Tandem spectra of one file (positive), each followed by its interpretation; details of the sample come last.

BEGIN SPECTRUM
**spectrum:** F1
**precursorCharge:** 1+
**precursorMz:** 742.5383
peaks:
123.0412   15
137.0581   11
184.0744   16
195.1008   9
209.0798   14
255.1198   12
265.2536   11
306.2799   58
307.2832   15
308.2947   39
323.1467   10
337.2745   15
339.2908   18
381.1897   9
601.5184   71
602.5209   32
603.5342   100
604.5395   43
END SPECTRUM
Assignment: Ion formula C41H77NO8P+; adduct and structure open. Likely class: Glycerophospholipids. Estimated probability 0.98. Retention 557 s.
Annotated peaks: m/z 184.0744 C12H10NO+ | m/z 265.2536 C18H33O+ | m/z 306.2799 C20H36NO+ | m/z 308.2947 C20H38NO+ | m/z 337.2745 C21H37O3+ | m/z 601.5184 C39H69O4+ | m/z 603.5342 C39H71O4+

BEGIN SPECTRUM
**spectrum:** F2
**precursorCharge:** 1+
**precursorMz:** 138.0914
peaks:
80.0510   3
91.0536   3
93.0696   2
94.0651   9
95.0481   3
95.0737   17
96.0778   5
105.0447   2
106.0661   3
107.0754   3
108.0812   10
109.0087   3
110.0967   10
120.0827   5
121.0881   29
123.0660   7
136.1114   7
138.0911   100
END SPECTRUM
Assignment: Ion formula C8H12NO+; adduct and structure open. Estimated probability 1.00. Retention 549 s.
Annotated peaks: m/z 91.0536 C7H7+ | m/z 93.0696 C7H9+ | m/z 94.0651 C6H8N+ | m/z 95.0481 C6H7O+ | m/z 106.0661 C7H8N+ | m/z 108.0812 C7H10N+ | m/z 110.0967 C7H12N+ | m/z 121.0881 C8H11N+• | m/z 138.0911 C8H12NO+ precursor

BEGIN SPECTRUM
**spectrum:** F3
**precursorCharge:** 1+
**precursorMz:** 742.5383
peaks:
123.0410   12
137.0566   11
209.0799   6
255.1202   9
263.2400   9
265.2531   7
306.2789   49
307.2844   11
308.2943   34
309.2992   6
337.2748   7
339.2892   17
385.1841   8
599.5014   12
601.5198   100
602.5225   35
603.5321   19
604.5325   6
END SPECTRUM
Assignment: PE 36:3, C41H76NO8P, [M+H]+; phosphatidylethanolamine by its class-specific fragments. Only the total of carbons and double bonds is known. Retention 553 s.
Annotated peaks: m/z 265.2531 C18H33O+ | m/z 306.2789 C20H36NO+ | m/z 308.2943 C20H38NO+ | m/z 337.2748 C21H37O3+ | m/z 339.2892 C21H39O3+ | m/z 599.5014 C39H67O4+ | m/z 601.5198 C39H69O4+ | m/z 603.5321 C39H71O4+

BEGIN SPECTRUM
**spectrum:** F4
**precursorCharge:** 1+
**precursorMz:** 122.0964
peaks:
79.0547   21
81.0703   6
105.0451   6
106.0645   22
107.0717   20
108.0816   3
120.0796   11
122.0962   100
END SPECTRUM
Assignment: Ion C8H12N+, likely [M+H]+ of C8H11N; structure open. Likely class: Pyridines and derivatives. Estimated probability 0.98. Retention 554 s.
Chance of each structure for C8H11N [M+H]+: 2,4,6-Trimethylpyridine, Cc1cc(C)nc(C)c1, p=0.38 | 2,3,6-trimethylpyridine, Cc1ccc(C)c(C)n1, p=0.04 | not listed, p=0.58
Annotated peaks: m/z 79.0547 C6H7+ | m/z 81.0703 C6H9+ | m/z 106.0645 C7H8N+ | m/z 107.0717 C7H9N+• | m/z 108.0816 C7H10N+ | m/z 122.0962 C8H12N+ precursor

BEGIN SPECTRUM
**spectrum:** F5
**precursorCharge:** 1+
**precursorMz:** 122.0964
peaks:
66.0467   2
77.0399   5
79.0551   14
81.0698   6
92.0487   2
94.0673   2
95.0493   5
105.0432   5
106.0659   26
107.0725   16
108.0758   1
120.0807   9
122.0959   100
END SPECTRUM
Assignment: Ion formula C8H12N+; adduct and structure open. Estimated probability 0.92. Retention 486 s.
Annotated peaks: m/z 79.0551 C6H7+ | m/z 81.0698 C6H9+ | m/z 92.0487 C6H6N+ | m/z 106.0659 C7H8N+ | m/z 107.0725 C7H9N+• | m/z 122.0959 C8H12N+ precursor

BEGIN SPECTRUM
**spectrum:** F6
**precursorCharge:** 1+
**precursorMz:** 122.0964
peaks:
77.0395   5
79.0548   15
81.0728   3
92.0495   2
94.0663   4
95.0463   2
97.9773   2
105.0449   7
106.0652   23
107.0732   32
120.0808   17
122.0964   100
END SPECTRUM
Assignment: Ion formula C8H12N+; adduct and structure open. Likely class: Pyridines and derivatives. Estimated probability 1.00. Retention 516 s.
Annotated peaks: m/z 77.0395 C6H5+ | m/z 79.0548 C6H7+ | m/z 92.0495 C6H6N+ | m/z 106.0652 C7H8N+ | m/z 107.0732 C7H9N+• | m/z 122.0964 C8H12N+ precursor

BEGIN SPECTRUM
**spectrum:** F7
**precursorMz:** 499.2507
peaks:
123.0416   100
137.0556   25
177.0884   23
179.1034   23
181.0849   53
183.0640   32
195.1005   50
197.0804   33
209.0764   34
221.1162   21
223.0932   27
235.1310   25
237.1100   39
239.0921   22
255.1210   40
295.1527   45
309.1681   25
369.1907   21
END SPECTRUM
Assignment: Unassigned. Retention 490 s.

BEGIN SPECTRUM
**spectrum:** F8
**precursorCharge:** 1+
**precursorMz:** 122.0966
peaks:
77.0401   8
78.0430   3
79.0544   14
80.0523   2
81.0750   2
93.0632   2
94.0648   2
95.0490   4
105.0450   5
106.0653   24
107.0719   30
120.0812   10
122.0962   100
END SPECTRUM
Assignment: Ion C8H12N+, likely [M+H]+ of C8H11N; structure open. Estimated probability 0.99. Retention 522 s.
Chance of each structure for C8H11N [M+H]+: 2,4,6-Trimethylpyridine, Cc1cc(C)nc(C)c1, p=0.38 | 2,3,6-trimethylpyridine, Cc1ccc(C)c(C)n1, p=0.04 | not listed, p=0.58
Annotated peaks: m/z 79.0544 C6H7+ | m/z 94.0648 C6H8N+ | m/z 106.0653 C7H8N+ | m/z 107.0719 C7H9N+• | m/z 122.0962 C8H12N+ precursor

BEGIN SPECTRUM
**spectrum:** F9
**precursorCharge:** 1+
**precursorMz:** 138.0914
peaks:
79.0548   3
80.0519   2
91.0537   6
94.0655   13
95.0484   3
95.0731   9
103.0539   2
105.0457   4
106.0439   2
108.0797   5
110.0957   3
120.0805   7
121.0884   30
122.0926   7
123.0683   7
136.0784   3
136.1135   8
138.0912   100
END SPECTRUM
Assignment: Ion C8H12NO+, likely [M+H]+ of C8H11NO; structure open. Estimated probability 0.90. Retention 546 s.
Annotated peaks: m/z 79.0548 C6H7+ | m/z 91.0537 C7H7+ | m/z 94.0655 C6H8N+ | m/z 95.0484 C6H7O+ | m/z 103.0539 C8H7+ | m/z 108.0797 C7H10N+ | m/z 110.0957 C7H12N+ | m/z 120.0805 C8H10N+ | m/z 121.0884 C8H11N+• | m/z 138.0912 C8H12NO+ precursor

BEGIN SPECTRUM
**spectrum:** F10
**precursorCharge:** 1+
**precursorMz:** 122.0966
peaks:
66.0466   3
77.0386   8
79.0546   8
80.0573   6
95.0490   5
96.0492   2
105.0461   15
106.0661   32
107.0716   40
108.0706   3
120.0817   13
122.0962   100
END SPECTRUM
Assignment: Ion C8H12N+, likely [M+H]+ of C8H11N; structure open. Estimated probability 0.99. Retention 524 s.
Chance of each structure for C8H11N [M+H]+: 2,4,6-Trimethylpyridine, Cc1cc(C)nc(C)c1, p=0.38 | 2,3,6-trimethylpyridine, Cc1ccc(C)c(C)n1, p=0.04 | not listed, p=0.58
Annotated peaks: m/z 77.0386 C6H5+ | m/z 79.0546 C6H7+ | m/z 106.0661 C7H8N+ | m/z 107.0716 C7H9N+• | m/z 122.0962 C8H12N+ precursor

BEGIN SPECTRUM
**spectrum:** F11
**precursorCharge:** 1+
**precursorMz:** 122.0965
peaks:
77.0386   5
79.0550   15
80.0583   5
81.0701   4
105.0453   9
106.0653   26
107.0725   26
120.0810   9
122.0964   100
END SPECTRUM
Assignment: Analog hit: 3,5-Dimethylpyridine | Cc1cncc(C)c1 | [M+H]+ | delta +14.0157 | +CH2. So [M+H]+ of C8H11N. Most simply one more CH2 (methylated form or homolog), position undetermined. The formula is firmer than the structure. Retention 520 s.
Annotated peaks: m/z 77.0386 C6H5+ | m/z 79.0550 C6H7+ | m/z 81.0701 C6H9+ | m/z 106.0653 C7H8N+ | m/z 107.0725 C7H9N+• | m/z 122.0964 C8H12N+ precursor

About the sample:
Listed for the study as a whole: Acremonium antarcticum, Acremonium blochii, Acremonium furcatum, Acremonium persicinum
Mass spectrometer: impact HD
Preparation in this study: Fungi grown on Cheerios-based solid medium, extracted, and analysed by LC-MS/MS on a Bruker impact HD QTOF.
Material: fungal culture extract
Medium: Cheerios-based medium
Data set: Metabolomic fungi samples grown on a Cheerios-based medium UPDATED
